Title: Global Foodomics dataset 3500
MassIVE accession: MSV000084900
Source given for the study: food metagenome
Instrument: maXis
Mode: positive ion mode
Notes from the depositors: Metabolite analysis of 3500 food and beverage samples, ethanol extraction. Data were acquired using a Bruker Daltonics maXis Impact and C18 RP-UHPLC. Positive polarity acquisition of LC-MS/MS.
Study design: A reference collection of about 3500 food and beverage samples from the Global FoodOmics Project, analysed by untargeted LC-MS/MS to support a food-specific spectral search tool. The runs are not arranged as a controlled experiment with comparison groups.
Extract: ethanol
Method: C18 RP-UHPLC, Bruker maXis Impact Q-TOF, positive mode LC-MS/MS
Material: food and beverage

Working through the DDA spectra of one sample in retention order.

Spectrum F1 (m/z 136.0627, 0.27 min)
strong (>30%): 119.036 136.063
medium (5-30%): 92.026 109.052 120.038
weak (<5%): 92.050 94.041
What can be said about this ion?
Composition C5H6N5+; not identified further.
Annotated peaks: m/z 92.026 C4H2N3+ (CH4N2 lost); m/z 94.041 C4H4N3+ (CH2N2 lost); m/z 109.052 C4H5N4+ (HCN lost); m/z 119.036 C5H3N4+ (NH3 lost); m/z 136.063 precursor

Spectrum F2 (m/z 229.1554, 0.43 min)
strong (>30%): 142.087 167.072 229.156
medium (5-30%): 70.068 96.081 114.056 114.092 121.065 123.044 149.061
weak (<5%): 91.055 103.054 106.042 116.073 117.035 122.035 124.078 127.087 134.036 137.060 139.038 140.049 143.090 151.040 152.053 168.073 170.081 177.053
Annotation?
Composition C11H21N2O3+; not identified further.
Structure candidates, most likely first: Tmap, CC(C(=O)N1CCCC1C(=O)[O-])[N+](C)(C)C as [M]+: 0.30; C[N+](C)(C)CCC(=O)N1CCCC1C(=O)O as [M]+ (in silico): 0.03; other: 0.67
Annotated peaks: m/z 96.081 C6H10N+; m/z 114.056 C5H8NO2+; m/z 114.092 C6H12NO+; m/z 121.065 C8H9O+; m/z 123.044 C7H7O2+; m/z 137.060 C8H9O2+ (C3H12N2O lost); m/z 142.087 C7H12NO2+ (C4H9NO lost); m/z 229.156 precursor

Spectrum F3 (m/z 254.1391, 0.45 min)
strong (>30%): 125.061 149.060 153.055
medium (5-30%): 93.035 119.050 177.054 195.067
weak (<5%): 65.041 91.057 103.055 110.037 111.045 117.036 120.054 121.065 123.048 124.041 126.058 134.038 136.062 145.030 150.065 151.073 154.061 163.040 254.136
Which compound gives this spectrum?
Composition C13H20NO4+; not identified further.
Annotated peaks: m/z 93.035 C6H5O+; m/z 119.050 C8H7O+; m/z 125.061 C7H9O2+; m/z 149.060 C9H9O2+; m/z 153.055 C8H9O3+; m/z 195.067 C10H11O4+ (C3H9N lost)

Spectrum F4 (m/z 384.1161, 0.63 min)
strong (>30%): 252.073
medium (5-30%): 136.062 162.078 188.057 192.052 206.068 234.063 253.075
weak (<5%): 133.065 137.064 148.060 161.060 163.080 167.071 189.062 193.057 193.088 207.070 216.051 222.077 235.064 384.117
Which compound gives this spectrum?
Level 2: S-N6-succinyladenosine | C14H17N5O8 | [M+H]+ | O=C(O)CC(Nc1ncnc2c1ncn2C1OC(CO)C(O)C1O)C(=O)O.
Annotated peaks: m/z 162.078 C7H8N5+; m/z 216.051 C8H10NO6+; m/z 384.117 precursor

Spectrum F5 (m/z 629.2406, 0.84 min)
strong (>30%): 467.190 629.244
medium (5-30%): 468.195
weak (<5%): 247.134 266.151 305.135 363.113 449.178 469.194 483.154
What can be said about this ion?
Likely formula C27H42O15 ([M+Na]+, ion C27H42NaO15+).
Annotated peaks: m/z 467.190 C21H32NaO10+; m/z 629.244 precursor

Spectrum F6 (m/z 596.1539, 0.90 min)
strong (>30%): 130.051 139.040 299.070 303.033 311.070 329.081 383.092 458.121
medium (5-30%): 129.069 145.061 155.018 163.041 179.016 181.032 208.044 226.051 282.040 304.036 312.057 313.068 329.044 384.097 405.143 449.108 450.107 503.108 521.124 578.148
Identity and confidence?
Likely formula C25H29N3O12S ([M+H]+, ion C25H30N3O12S+). Class: Carboxylic acids and derivatives.
Structure candidates for C25H29N3O12S [M+H]+, most likely first: NC(CCC(=O)NC(CSc1c(C2Oc3cc(O)cc(O)c3CC2O)ccc(O)c1O)C(=O)NCC(=O)O)C(=O)O (in silico): 0.09; NC(CCC(=O)NC(CSc1cc(C2Oc3cc(O)cc(O)c3CC2O)cc(O)c1O)C(=O)NCC(=O)O)C(=O)O (in silico): 0.06; other: 0.85
Annotated peaks: m/z 130.051 C5H8NO3+; m/z 139.040 C7H7O3+; m/z 145.061 C5H9N2O3+; m/z 179.016 C9H7O2S+; m/z 181.032 C9H9O2S+; m/z 208.044 C10H10NO2S+; m/z 299.070 C12H15N2O5S+; m/z 329.044 C12H13N2O7S+; m/z 405.143 C17H25O11+; m/z 458.121 C21H20N3O9+; m/z 503.108 C23H21NO12+•; m/z 521.124 C23H25N2O10S+ (C2H5NO2 lost); m/z 578.148 C25H28N3O11S+ (H2O lost)

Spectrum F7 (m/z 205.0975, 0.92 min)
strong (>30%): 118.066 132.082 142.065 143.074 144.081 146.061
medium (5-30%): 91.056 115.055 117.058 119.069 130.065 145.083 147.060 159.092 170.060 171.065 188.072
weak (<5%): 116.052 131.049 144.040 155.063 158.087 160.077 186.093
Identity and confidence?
C11H12N2O2, seen as [M+H]+. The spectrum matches Tryptophan, NC(Cc1c[nH]c2ccccc12)C(=O)O (MSI level 2). Compound class: Organoheterocyclic compounds / Indoles and derivatives.
Annotated peaks: m/z 91.056 C7H7+; m/z 115.055 C9H7+ (C2H6N2O2 lost); m/z 117.058 C8H7N+•; m/z 118.066 C8H8N+ (C3H5NO2 lost); m/z 130.065 C9H8N+ indolylmethyl (quinolinium); m/z 132.082 C9H10N+ (C2H3NO2 lost); m/z 142.065 C10H8N+ (CH5NO2 lost); m/z 143.074 C10H9N+•; m/z 144.081 C10H10N+ (CH3NO2 lost); m/z 146.061 C9H8NO+ (C2H5NO lost); m/z 159.092 C10H11N2+ tryptophan immonium; m/z 188.072 C11H10NO2+ (NH3 lost)

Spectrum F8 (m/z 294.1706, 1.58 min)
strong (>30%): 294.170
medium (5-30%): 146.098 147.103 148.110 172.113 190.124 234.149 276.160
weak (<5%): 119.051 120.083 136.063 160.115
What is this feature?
Composition C16H24NO4+; not identified further.
Annotated peaks: m/z 119.051 C8H7O+; m/z 147.103 C7H15O3+; m/z 172.113 C12H14N+; m/z 190.124 C12H16NO+; m/z 276.160 C16H22NO3+ (H2O lost); m/z 294.170 precursor

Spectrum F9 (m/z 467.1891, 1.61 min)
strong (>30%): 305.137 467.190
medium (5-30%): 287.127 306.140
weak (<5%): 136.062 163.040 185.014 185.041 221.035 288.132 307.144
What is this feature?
Likely formula C21H32O10 ([M+Na]+, ion C21H32NaO10+).
Annotated peaks: m/z 163.040 C9H7O3+; m/z 287.127 C15H20NaO4+; m/z 305.137 C15H22NaO5+; m/z 467.190 precursor

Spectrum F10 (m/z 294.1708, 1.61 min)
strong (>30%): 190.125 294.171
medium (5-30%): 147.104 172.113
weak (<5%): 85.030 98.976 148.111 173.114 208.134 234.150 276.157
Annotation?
Composition C16H24NO4+; not identified further.
Annotated peaks: m/z 85.030 C4H5O2+; m/z 172.113 C12H14N+; m/z 190.125 C12H16NO+; m/z 208.134 C12H18NO2+ (C4H6O2 lost); m/z 234.150 C14H20NO2+ (C2H4O2 lost); m/z 294.171 precursor

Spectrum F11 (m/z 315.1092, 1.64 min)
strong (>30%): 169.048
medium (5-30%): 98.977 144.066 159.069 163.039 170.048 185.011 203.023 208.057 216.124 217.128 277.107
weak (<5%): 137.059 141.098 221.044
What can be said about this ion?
No confident match or formula.

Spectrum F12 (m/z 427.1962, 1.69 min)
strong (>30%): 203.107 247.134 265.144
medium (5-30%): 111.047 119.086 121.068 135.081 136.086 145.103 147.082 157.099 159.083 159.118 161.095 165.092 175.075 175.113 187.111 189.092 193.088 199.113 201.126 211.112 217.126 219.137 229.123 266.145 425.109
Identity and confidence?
Likely formula C21H30O9 ([M+H]+, ion C21H31O9+).
Annotated peaks: m/z 119.086 C9H11+; m/z 135.081 C9H11O+; m/z 145.103 C11H13+; m/z 147.082 C10H11O+; m/z 159.118 C12H15+; m/z 165.092 C10H13O2+; m/z 175.113 C12H15O+; m/z 189.092 C12H13O2+; m/z 193.088 C11H13O3+; m/z 199.113 C14H15O+; m/z 211.112 C15H15O+; m/z 229.123 C15H17O2+; m/z 247.134 C15H19O3+; m/z 265.144 C15H21O4+

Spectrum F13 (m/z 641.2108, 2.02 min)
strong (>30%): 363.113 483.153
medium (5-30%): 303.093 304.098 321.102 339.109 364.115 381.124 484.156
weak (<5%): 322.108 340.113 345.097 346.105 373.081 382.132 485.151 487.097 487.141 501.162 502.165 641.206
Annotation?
Unassigned.

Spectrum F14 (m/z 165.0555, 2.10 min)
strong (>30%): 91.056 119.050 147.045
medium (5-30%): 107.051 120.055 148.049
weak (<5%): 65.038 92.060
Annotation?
Composition C9H9O3+; not identified further. Class: Cinnamic acids and derivatives.
Annotated peaks: m/z 91.056 C7H7+ (C2H2O3 lost); m/z 119.050 C8H7O+ (CH2O2 lost); m/z 147.045 C9H7O2+ (H2O lost)

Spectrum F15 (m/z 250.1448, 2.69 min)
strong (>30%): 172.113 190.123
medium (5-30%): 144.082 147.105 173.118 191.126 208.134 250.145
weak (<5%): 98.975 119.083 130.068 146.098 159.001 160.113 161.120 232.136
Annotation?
Composition C14H20NO3+; not identified further.
Annotated peaks: m/z 144.082 C10H10N+; m/z 146.098 C10H12N+; m/z 147.105 C10H13N+•; m/z 160.113 C11H14N+ (C3H6O3 lost); m/z 172.113 C12H14N+ (C2H6O3 lost); m/z 190.123 C12H16NO+ (C2H4O2 lost); m/z 208.134 C12H18NO2+ (C2H2O lost); m/z 250.145 precursor

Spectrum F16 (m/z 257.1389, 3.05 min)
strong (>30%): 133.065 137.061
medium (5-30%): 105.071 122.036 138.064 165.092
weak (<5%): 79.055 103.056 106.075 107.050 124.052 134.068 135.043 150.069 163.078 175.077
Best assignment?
Likely formula C13H20O5 ([M+H]+, ion C13H21O5+).
Structure candidates for C13H20O5 [M+H]+, most likely first: 2-[4-(3-Hydroxypropyl)-2-methoxyphenoxy]-1,3-propanediol, COc1cc(CCCO)ccc1OC(CO)CO: 0.50; other: 0.50
Annotated peaks: m/z 105.071 C8H9+; m/z 133.065 C9H9O+; m/z 137.061 C8H9O2+; m/z 165.092 C10H13O2+ (C3H8O3 lost)

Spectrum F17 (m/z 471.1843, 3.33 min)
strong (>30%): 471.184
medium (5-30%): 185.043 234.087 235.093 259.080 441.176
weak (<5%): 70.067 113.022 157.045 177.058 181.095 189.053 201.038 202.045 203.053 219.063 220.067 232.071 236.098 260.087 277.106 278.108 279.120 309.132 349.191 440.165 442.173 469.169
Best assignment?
Likely formula C20H32O11 ([M+Na]+, ion C20H32NaO11+).
Structure candidates for C20H32O11 [M+Na]+, most likely first: COc1cc(CCCO)cc(OC)c1OC(CO)COC1OC(CO)C(O)C(O)C1O (in silico): 0.19; COc1cc(OC(CO)COC2OC(CO)C(O)C(O)C2O)c(OC)cc1CCCO: 0.13; other: 0.68
Annotated peaks: m/z 113.022 C3H6NaO3+; m/z 185.043 C6H10NaO5+; m/z 189.053 C9H10NaO3+; m/z 201.038 C6H10NaO6+; m/z 203.053 C6H12NaO6+; m/z 234.087 C11H15NaO4+•; m/z 259.080 C9H16NaO7+; m/z 277.106 C13H18NaO5+; m/z 309.132 C14H22NaO6+; m/z 441.176 C19H30NaO10+ (CH2O lost); m/z 471.184 precursor

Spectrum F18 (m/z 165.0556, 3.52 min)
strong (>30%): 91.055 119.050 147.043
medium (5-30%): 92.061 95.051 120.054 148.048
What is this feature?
Composition C9H9O3+; not identified further. Class: Cinnamic acids and derivatives.
Annotated peaks: m/z 91.055 C7H7+ (C2H2O3 lost); m/z 119.050 C8H7O+ (CH2O2 lost)

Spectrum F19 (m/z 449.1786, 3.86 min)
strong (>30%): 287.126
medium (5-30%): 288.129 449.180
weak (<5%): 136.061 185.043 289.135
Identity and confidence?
Likely formula C21H30O9 ([M+Na]+, ion C21H30NaO9+).
Annotated peaks: m/z 287.126 C15H20NaO4+; m/z 449.180 precursor

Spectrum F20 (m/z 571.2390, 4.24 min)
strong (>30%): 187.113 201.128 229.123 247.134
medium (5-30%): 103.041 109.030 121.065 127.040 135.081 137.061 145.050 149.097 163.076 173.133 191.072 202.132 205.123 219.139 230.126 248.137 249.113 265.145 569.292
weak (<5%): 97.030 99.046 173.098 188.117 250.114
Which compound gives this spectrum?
Likely formula C27H38O13 ([M+H]+, ion C27H39O13+).
Structure candidates for C27H38O13 [M+H]+, most likely first: CC(C=CC1(O)C(C)=CC(=O)CC1(C)C)=CC(=O)OC(C)(CC(=O)O)CC(=O)OC1OC(CO)C(O)C(O)C1O (in silico): 0.11; CC(C=CC1C(C)=CC(=O)CC1(C)C(=O)O)=CCOC1OC(COC(=O)CC(C)(O)CC(=O)O)C(O)C(O)C1O (in silico): 0.04; other: 0.85
Annotated peaks: m/z 97.030 C5H5O2+; m/z 109.030 C6H5O2+; m/z 121.065 C8H9O+; m/z 127.040 C6H7O3+; m/z 135.081 C9H11O+; m/z 137.061 C8H9O2+; m/z 145.050 C6H9O4+; m/z 149.097 C10H13O+; m/z 163.076 C10H11O2+; m/z 173.098 C12H13O+; m/z 173.133 C13H17+; m/z 187.113 C13H15O+; m/z 191.072 C11H11O3+; m/z 201.128 C14H17O+; m/z 205.123 C13H17O2+; m/z 219.139 C14H19O2+; m/z 229.123 C15H17O2+; m/z 247.134 C15H19O3+; m/z 249.113 C14H17O4+; m/z 265.145 C15H21O4+

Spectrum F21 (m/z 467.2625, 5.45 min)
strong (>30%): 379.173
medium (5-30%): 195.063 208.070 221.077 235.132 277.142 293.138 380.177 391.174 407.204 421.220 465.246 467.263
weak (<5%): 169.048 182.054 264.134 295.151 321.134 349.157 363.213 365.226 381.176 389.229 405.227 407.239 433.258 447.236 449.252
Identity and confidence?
Formula only (level 4): C21H34N6O6, [M+H]+.
Annotated peaks: m/z 235.132 C10H15N6O+; m/z 293.138 C12H17N6O3+; m/z 379.173 C16H23N6O5+ (C5H12O lost); m/z 407.204 C18H27N6O5+ (C3H8O lost); m/z 421.220 C19H29N6O5+ (C2H6O lost); m/z 467.263 precursor

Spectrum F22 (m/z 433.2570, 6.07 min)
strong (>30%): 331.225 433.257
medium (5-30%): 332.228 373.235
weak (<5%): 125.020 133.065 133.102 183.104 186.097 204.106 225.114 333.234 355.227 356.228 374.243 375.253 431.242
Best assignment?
Likely formula C23H38O6 ([M+Na]+, ion C23H38NaO6+).
Annotated peaks: m/z 331.225 C19H32NaO3+; m/z 373.235 C21H34NaO4+ (C2H4O2 lost); m/z 433.257 precursor
